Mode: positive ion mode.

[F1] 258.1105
VERY STRONG, >60%	184.0735 [C5H15NO4P+ (C3H6O2 lost)] 124.9999 [C2H6O4P+]
STRONG, 25-60%	104.1074 [C5H14NO+]
MEDIUM, 5-25%	258.1082 [C8H21NO6P+ precursor] 185.0747 166.0630 [C5H13NO3P+ (C3H8O3 lost)] 98.9848 [H4O4P+]
WEAK, <5%	167.0614 137.0443 105.1100
Annotation?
Tentative: Glycero-3-phosphocholine (C8H20NO6P, [M+H]+), C[N+](C)(C)CCOP(=O)([O-])OCC(O)CO, or a close isomer. Belongs to Glycerophospholipids. Retention 0.3 min.

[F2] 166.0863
VERY STRONG, >60%	120.0812 [C8H10N+ phenylalanine immonium] 103.0549 [C8H7+ (CH5NO2 lost)]
MEDIUM, 5-25%	121.0842 104.0578
WEAK, <5%	119.0729 118.0650 107.0490 102.0472 93.0699 91.0543 [C7H7+ benzyl/tropylium]
Identity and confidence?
[M+H]+ of C9H11NO2: Phenylalanine, NC(Cc1ccccc1)C(=O)O. (p = 0.93). Retention 0.5 min.
Candidates for C9H11NO2 [M+H]+, with the chance of each: Phenylalanine, NC(Cc1ccccc1)C(=O)O: 0.93; not listed: 0.07

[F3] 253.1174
VERY STRONG, >60%	120.0802 [C8H10N+]
STRONG, 25-60%	166.0851 [C9H12NO2+ (C3H5NO2 lost)]
MEDIUM, 5-25%	207.1133 [C11H15N2O2+ (CH2O2 lost)] 181.9818 176.0820 144.0788 132.0791 121.0871 110.0715 103.0529 [C8H7+]
What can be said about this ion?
Likely formula C12H16N2O4 ([M+H]+, ion C12H17N2O4+). Class: Carboxylic acids and derivatives. (p = 0.93). Retention 0.9 min.
Candidates for C12H16N2O4 [M+H]+, with the chance of each: Ser-phe, NC(CO)C(=O)NC(Cc1ccccc1)C(=O)O: 0.22; H-Phe-Ser-OH, NC(Cc1ccccc1)C(=O)NC(CO)C(=O)O: 0.07; NCC(O)C(=O)NC(Cc1ccccc1)C(=O)O (in silico): 0.03; not listed: 0.68

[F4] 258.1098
VERY STRONG, >60%	184.0721 [C5H15NO4P+ (C3H6O2 lost)] 124.9990 [C2H6O4P+]
STRONG, 25-60%	166.0629 [C5H13NO3P+ (C3H8O3 lost)] 104.1065 [C5H14NO+]
MEDIUM, 5-25%	258.1090 [C8H21NO6P+ precursor] 98.9838 [H4O4P+]
WEAK, <5%	185.0740 169.9879 163.9643 143.0074
Annotation?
Level 3: C8H20NO6P | [M+H]+ | Glycero-3-phosphocholine or isomer | C[N+](C)(C)CCOP(=O)([O-])OCC(O)CO. Retention 0.9 min.

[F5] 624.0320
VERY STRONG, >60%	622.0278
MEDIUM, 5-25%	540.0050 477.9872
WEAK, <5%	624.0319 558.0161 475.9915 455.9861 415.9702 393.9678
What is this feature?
Unknown. Retention 1.7 min.

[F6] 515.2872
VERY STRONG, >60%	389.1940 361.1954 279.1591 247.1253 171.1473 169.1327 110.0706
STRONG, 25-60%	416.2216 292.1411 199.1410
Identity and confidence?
No confident match or formula. Retention 3.1 min.

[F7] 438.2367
VERY STRONG, >60%	292.2012 [C16H26N3O2+] 204.1002 [C12H14NO2+] 147.0434 [C9H7O2+]
STRONG, 25-60%	275.1750 [C16H23N2O2+]
MEDIUM, 5-25%	438.2430 293.2036 218.1122 203.1161 [C12H15N2O+] 148.0461 119.0507
What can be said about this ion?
Tentative: Dicoumaroyl Spermidine (C25H31N3O4, [M+H]+), O=C(C=Cc1ccc(O)cc1)NCCCCNCCCNC(=O)C=Cc1ccc(O)cc1, or a close isomer. Retention 3.8 min.

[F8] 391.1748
VERY STRONG, >60%	159.0909 [C10H11N2+ tryptophan immonium]
STRONG, 25-60%	132.0804 [C9H10N+] 130.0645 [C9H8N+ indolylmethyl (quinolinium)]
MEDIUM, 5-25%	245.0916 [C13H13N2O3+] 217.0963 [C12H13N2O2+] 215.0782 188.0694 [C11H10NO2+] 170.0586 [C11H8NO+] 160.0956 144.0803 [C10H10N+]
Annotation?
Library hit: H-trp-trp-oh; C22H22N4O3; [M+H]+; OC(=O)C(Cc1c[nH]c2ccccc12)NC(=O)C(N)Cc1c[nH]c2ccccc12. Retention 4.4 min.

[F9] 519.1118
VERY STRONG, >60%	271.0592 [C15H11O5+]
MEDIUM, 5-25%	277.1164 272.0634 243.1319 231.1134 227.1735 199.1782 166.0851 129.0992 120.0795
What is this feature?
Ion formula C24H23O13+; adduct and structure open. (p = 0.99). Retention 4.5 min.

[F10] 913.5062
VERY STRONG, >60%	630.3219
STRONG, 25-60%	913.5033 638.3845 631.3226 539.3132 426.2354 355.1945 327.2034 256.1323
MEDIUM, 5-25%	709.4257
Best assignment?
Unknown. Retention 4.9 min.

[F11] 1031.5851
VERY STRONG, >60%	480.2750
STRONG, 25-60%	481.2782
MEDIUM, 5-25%	1031.5854 [C52H91N2O14S2+ precursor] 498.2859 482.2800 463.2693 462.2654 355.2611 [C24H35O2+] 337.2489 126.0218 [C2H8NO3S+]
Best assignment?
Ion formula C52H91N2O14S2+; adduct and structure open. Class: Steroids and steroid derivatives. (p = 1.00). Retention 5.2 min.
Candidates for C26H45NO7S [2M+H]+, with the chance of each: taurohyocholic acid, CC(CCC(=O)NCCS(=O)(=O)O)C1CCC2C3C(O)C(O)C4CC(O)CCC4(C)C3CCC12C: 0.30; not listed: 0.70

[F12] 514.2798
VERY STRONG, >60%	335.2357 [C24H31O+] 126.0216 [C2H8NO3S+]
STRONG, 25-60%	480.2762 462.2641 460.2474 353.2453 [C24H33O2+] 337.2513 [C24H33O+] 199.1473 [C15H19+] 161.1321 [C12H17+] 159.1170 [C12H15+]
Best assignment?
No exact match. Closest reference: taurohyocholic acid, CC(CCC(=O)NCCS(=O)(=O)O)C1CCC2C3C(O)C(O)C4CC(O)CCC4(C)C3CCC12C ([M+H]+ 516.2990), shifted by -2.0157 (-H2). Likely C26H43NO7S, observed as [M+H]+. Treat the relationship as a lead only. Retention 5.3 min.

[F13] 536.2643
VERY STRONG, >60%	148.0041 [C2H7NNaO3S+]
MEDIUM, 5-25%	519.2580 [C26H42NNaO6S+•] 518.2571 502.2590 412.2607 411.2535 393.2437 337.2529 286.8634 110.0758
What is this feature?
Likely formula C26H43NO7S ([M+Na]+, ion C26H43NNaO7S+). (p = 0.97). Retention 5.4 min.
Candidates for C26H43NO7S [M+Na]+, with the chance of each: 7-oxo-taurodeoxycholate, CC(CCC(=O)NCCS(=O)(=O)O)C1CCC2C3C(=O)CC4CC(O)CCC4(C)C3CC(O)C12C: 0.16; CC(CCC(=O)NCCS(=O)(=O)O)C1CCC2C3C(OO)C=C4CC(O)CCC4(C)C3CCC12C (in silico): 0.03; not listed: 0.81

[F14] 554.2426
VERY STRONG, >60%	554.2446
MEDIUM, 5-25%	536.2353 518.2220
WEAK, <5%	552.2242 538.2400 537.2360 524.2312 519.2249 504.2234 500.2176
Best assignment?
Formula only (level 4): ion C27H34FN7O3P+; adduct uncertain. Retention 5.8 min.

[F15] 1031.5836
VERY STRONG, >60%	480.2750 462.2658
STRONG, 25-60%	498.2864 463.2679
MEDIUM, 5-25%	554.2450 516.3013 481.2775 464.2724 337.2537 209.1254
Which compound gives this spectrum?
Ion formula C52H91N2O14S2+; adduct and structure open. Class: Steroids and steroid derivatives. (p = 1.00). Retention 5.9 min.

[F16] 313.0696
VERY STRONG, >60%	180.0049
STRONG, 25-60%	313.0699 [C17H13O6+ precursor]
MEDIUM, 5-25%	299.0468 298.0464 [C16H10O6+•] 295.0676 281.0435 [C16H9O5+ (CH4O lost)] 280.0355 223.0484 195.0260 181.0065
Identity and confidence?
Ion formula C17H13O6+; adduct and structure open. (p = 0.99). Retention 6.0 min.
Candidates for C17H12O6 [M+H]+, with the chance of each: Betavulgarin, COc1c2c(cc3occ(-c4ccccc4O)c(=O)c13)OCO2: 0.27; Irisone A, COc1ccccc1-c1coc2cc3c(c(O)c2c1=O)OCO3: 0.08; not listed: 0.65

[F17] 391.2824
VERY STRONG, >60%	355.2617 [C24H35O2+ (2 H2O lost)] 159.1157 [C12H15+]
STRONG, 25-60%	353.2481 337.2531 [C24H33O+ (3 H2O lost)] 335.2342 199.1479 [C15H19+] 161.1308 147.1157 [C11H15+]
MEDIUM, 5-25%	356.2664 185.1303
Which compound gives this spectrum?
Ion formula C24H39O4+; adduct and structure open. Class: Steroids and steroid derivatives. (p = 1.00). Retention 6.3 min.

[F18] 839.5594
VERY STRONG, >60%	431.2759
STRONG, 25-60%	432.2798 429.2599
MEDIUM, 5-25%	449.2773 447.2690 433.2794 [C22H41O8+] 430.2637 373.2706 136.0730 129.1032
Which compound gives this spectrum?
Precursor ion composition C48H80NaO10+; no structure assigned. Retention 6.3 min.

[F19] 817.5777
VERY STRONG, >60%	373.2729 [C24H37O3+] 355.2619 [C24H35O2+]
STRONG, 25-60%	391.2826 [C24H39O4+]
MEDIUM, 5-25%	392.2864 374.2750 356.2651 353.2464 [C24H33O2+] 337.2508 [C24H33O+] 159.1172 [C12H15+]
WEAK, <5%	338.2585
Identity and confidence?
Ion formula C48H81O10+; adduct and structure open. (p = 1.00). Retention 6.4 min.
Candidates for C24H40O5 [2M+H]+, with the chance of each: Muricholic acid, CC(CCC(=O)O)C1CCC2C3C(O)C(O)C4CC(O)CCC4(C)C3CCC12C: 0.30; 3beta,5alpha,6beta-Trihydroxycholan-24-oic Acid, CC(CCC(=O)O)C1CCC2C3CC(O)C4(O)CC(O)CCC4(C)C3CCC12C: 0.04; 1beta,3alpha,7alpha-Trihydroxy-5beta-cholan-24-oic Acid, CC(CCC(=O)O)C1CCC2C3C(O)CC4CC(O)CC(O)C4(C)C3CCC12C: 0.03; not listed: 0.63

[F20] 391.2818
VERY STRONG, >60%	355.2623 [C24H35O2+ (2 H2O lost)]
STRONG, 25-60%	213.1622 [C16H21+] 161.1325 [C12H17+] 147.1171 [C11H15+]
MEDIUM, 5-25%	207.1391 159.1167 [C12H15+] 145.1013 [C11H13+] 133.1012 [C10H13+] 107.0836 105.0708
What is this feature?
Ion formula C24H39O4+; adduct and structure open. Class: Steroids and steroid derivatives. (p = 0.98). Retention 6.8 min.

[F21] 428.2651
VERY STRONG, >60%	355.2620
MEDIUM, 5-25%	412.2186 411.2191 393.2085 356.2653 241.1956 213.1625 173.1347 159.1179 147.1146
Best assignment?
Not annotated. Retention 6.8 min.

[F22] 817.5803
VERY STRONG, >60%	355.2632 [C24H35O2+]
STRONG, 25-60%	373.2735 [C24H37O3+]
MEDIUM, 5-25%	374.2759 356.2656
WEAK, <5%	357.2683 337.2508 245.1527
Identity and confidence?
Ion formula C48H81O10+; adduct and structure open. Class: Steroids and steroid derivatives. (p = 1.00). Retention 6.8 min.
Candidates for C24H40O5 [2M+H]+, with the chance of each: cholic acid, CC(CCC(=O)O)C1CCC2C3C(O)CC4CC(O)CCC4(C)C3CC(O)C12C: 0.30; not listed: 0.70

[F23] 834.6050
VERY STRONG, >60%	431.2752 [C26H39O5+] 373.2718 [C24H37O3+] 355.2619 [C24H35O2+]
STRONG, 25-60%	426.3180 [C24H44NO5+]
MEDIUM, 5-25%	427.3237 391.2827 [C24H39O4+] 374.2750 356.2644 136.0734 129.1016
Identity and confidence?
Ion formula C48H84NO10+; adduct and structure open. Class: Steroids and steroid derivatives. (p = 0.97). Retention 6.9 min.

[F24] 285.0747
VERY STRONG, >60%	285.0751 [C16H13O5+ precursor]
STRONG, 25-60%	270.0512 [C15H10O5+•]
MEDIUM, 5-25%	269.0426 [C15H9O5+ (CH4 lost)] 254.0514 253.0497 [C15H9O4+ (CH4O lost)] 242.0566 [C14H10O4+•] 229.0852 [C14H13O3+ (C2O2 lost)] 213.0534 [C13H9O3+ (C3H4O2 lost)] 153.0164 152.0100 [C7H4O4+•]
What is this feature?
Tentative: biochanin A (C16H12O5, [M+H]+), COc1ccc(-c2coc3cc(O)cc(O)c3c2=O)cc1, or a close isomer. Belongs to Isoflavonoids. Retention 7.0 min.

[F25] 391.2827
VERY STRONG, >60%	355.2620 [C24H35O2+ (2 H2O lost)] 309.2567 [C23H33+ (CH6O4 lost)] 145.1002 [C11H13+]
STRONG, 25-60%	337.2527 [C24H33O+ (3 H2O lost)] 310.2609 227.1779 [C17H23+] 215.1776 [C16H23+] 213.1627 [C16H21+] 159.1154 [C12H15+] 149.1318 [C11H17+]
What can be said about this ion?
C24H38O4, [M+H]+: 12-Ketolithocholic acid or an isomer (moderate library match). CC(CCC(=O)O)C1CCC2C3CCC4CC(O)CCC4(C)C3CC(=O)C12C. Retention 7.4 min.

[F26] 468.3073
VERY STRONG, >60%	184.0730 [C5H15NO4P+]
MEDIUM, 5-25%	468.3066 [C22H47NO7P+ precursor] 285.2411 [C17H33O3+] 185.0757 124.9995 [C2H6O4P+] 104.1075 [C5H14NO+]
WEAK, <5%	450.2982 [C22H45NO6P+ (H2O lost)] 258.1069 166.0616
Identity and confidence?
[M+H]+ of LPC 14:0, C22H46NO7P (rule-based lipid annotation). Retention 7.9 min.

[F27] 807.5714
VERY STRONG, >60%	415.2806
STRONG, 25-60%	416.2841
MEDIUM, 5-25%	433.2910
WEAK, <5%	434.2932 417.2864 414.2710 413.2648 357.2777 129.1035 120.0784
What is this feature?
Ion formula C48H80NaO8+; adduct and structure open. Class: Steroids and steroid derivatives. (p = 0.97). Retention 8.0 min.

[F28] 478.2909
VERY STRONG, >60%	184.0724 [C5H15NO4P+]
STRONG, 25-60%	104.1076 [C5H14NO+]
MEDIUM, 5-25%	338.2774 337.2725 [C21H37O3+] 307.2834 306.2758 299.2567 [C18H35O3+] 124.9995 [C2H6O4P+]
WEAK, <5%	464.3077 97.1041
What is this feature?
Ion formula C23H45NO7P+; adduct and structure open. Class: Glycerophospholipids. (p = 1.00). Retention 8.3 min.

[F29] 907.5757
VERY STRONG, >60%	454.2924 313.2729 [C19H37O3+]
STRONG, 25-60%	455.2937 436.2797 [C21H43NO6P+]
MEDIUM, 5-25%	437.2822 393.2388 314.2755 282.2768 [C18H36NO+] 216.0615 [C5H15NO6P+]
WEAK, <5%	496.3323
Which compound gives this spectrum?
Ion formula C42H89N2O14P2+; adduct and structure open. Class: Glycerophospholipids. (p = 1.00). Retention 8.6 min.

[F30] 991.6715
VERY STRONG, >60%	496.3423
STRONG, 25-60%	991.6719 [C48H101N2O14P2+ precursor] 497.3439 184.0742 [C12H10NO+]
MEDIUM, 5-25%	498.3457 478.3295 104.1077 [C5H14NO+]
WEAK, <5%	599.4358
Best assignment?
Ion formula C48H101N2O14P2+; adduct and structure open. Class: Glycerophospholipids. (p = 0.98). Retention 8.7 min.

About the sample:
Sample origin: Mus musculus
MS platform: maXis
Preparation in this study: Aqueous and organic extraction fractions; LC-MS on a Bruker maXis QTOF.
Extract: aqueous
Study: Mouse dataset
Tags: Mouse
Accession: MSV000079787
